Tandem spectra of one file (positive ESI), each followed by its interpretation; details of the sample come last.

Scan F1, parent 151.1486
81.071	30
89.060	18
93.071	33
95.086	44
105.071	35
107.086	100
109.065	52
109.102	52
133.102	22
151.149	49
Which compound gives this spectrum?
The ion is C11H19+. RT 20.0 min.
Peak assignments: 151.149 C11H19+ precursor; 109.102 C8H13+ loss of C3H6; 107.086 C8H11+ loss of C3H8; 95.086 C7H11+ loss of C4H8; 93.071 C7H9+ loss of C4H10; 81.071 C6H9+ loss of C5H10

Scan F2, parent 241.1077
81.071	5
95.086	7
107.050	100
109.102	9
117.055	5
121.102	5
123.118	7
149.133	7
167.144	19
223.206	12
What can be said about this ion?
The ion is C12H17O5+. RT 19.9 min.
Peak assignments: 123.118 C9H15+; 121.102 C9H13+; 117.055 C5H9O3+; 109.102 C8H13+; 107.050 C7H7O+; 95.086 C7H11+; 81.071 C6H9+

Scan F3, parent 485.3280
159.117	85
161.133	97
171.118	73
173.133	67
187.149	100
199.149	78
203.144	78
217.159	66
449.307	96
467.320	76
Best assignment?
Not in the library, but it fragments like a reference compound (C=C(C)C1CCC2(C(=O)O)CCC3(C)C(CCC4C5(C)CCC(=O)C(C)(C)C5C(O)CC43C)C12) offset by +13.9793 = +O -H2. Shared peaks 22, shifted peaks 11. So [M+H]+ of C30H44O5. The formula is firmer than the structure. RT 20.0 min.
Peak assignments: 467.320 C30H43O4+ loss of H2O; 449.307 C30H41O3+ loss of 2 H2O; 217.159 C15H21O+; 203.144 C14H19O+; 199.149 C15H19+; 187.149 C14H19+; 173.133 C13H17+; 171.118 C13H15+; 161.133 C12H17+; 159.117 C12H15+

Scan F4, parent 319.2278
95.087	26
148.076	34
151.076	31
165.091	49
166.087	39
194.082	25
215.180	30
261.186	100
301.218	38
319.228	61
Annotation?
The ion is C20H31O3+. RT 20.0 min.
Possible structures (probability): CC1(C(=O)O)CCCC2(C)C3CCC4CC3(CCC12)CC4(O)CO as [M+H-H2O]+: 7%; Isosteviol, CC12CCC3C(CCC4C(C)(C(=O)O)CCCC34C)(CC1=O)C2 as [M+H]+: 4%; Steviol, C=C1CC23CCC4C(C)(C(=O)O)CCCC4(C)C2CCC1(O)C3 as [M+H]+: 4%; Dihydroagathic acid, C=C1CCC2C(C)(C(=O)O)CCCC2(C)C1CCC(C)CC(=O)O as [M+H-H2O]+: 3%; not listed: 82%
Peak assignments: 319.228 C20H31O3+ precursor; 301.218 C20H29O2+ loss of H2O; 261.186 C17H25O2+ loss of C3H6O; 215.180 C16H23+; 165.091 C10H13O2+; 151.076 C9H11O2+; 95.087 C7H11+

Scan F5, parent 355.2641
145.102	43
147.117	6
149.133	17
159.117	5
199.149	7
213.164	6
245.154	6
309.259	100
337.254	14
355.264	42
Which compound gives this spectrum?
The ion is C24H35O2+. Likely class: Steroids and steroid derivatives. Possibly formed in the source. RT 19.9 min.
Peak assignments: 355.264 C24H35O2+ precursor; 337.254 C24H33O+ loss of H2O; 309.259 C23H33+ loss of CH2O2; 245.154 C16H21O2+; 213.164 C16H21+; 199.149 C15H19+; 159.117 C12H15+; 149.133 C11H17+; 147.117 C11H15+; 145.102 C11H13+

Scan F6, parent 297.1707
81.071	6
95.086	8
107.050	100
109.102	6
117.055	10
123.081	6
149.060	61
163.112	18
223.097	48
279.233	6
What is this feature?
Ion C16H25O5+, likely [M+H]+ of C16H24O5; structure open. RT 20.0 min.
Peak assignments: 223.097 C12H15O4+ loss of C4H10O; 163.112 C11H15O+; 149.060 C9H9O2+; 123.081 C8H11O+; 117.055 C5H9O3+; 109.102 C8H13+; 107.050 C7H7O+; 95.086 C7H11+; 81.071 C6H9+

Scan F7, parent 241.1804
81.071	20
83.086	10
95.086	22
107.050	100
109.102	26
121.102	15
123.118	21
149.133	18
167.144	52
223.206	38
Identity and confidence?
The ion is C14H25O3+. RT 19.9 min.
Peak assignments: 167.144 C11H19O+ loss of C3H6O2; 149.133 C11H17+ loss of C3H8O3; 123.118 C9H15+; 121.102 C9H13+; 109.102 C8H13+; 107.050 C7H7O+; 95.086 C7H11+; 83.086 C6H11+; 81.071 C6H9+

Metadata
Source given for the study: C57BL/6
Acquired on: Q-Exactive
Study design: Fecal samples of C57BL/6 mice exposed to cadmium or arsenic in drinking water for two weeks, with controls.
Run details: method: nanoLC Q-Exactive positive DDA
Project: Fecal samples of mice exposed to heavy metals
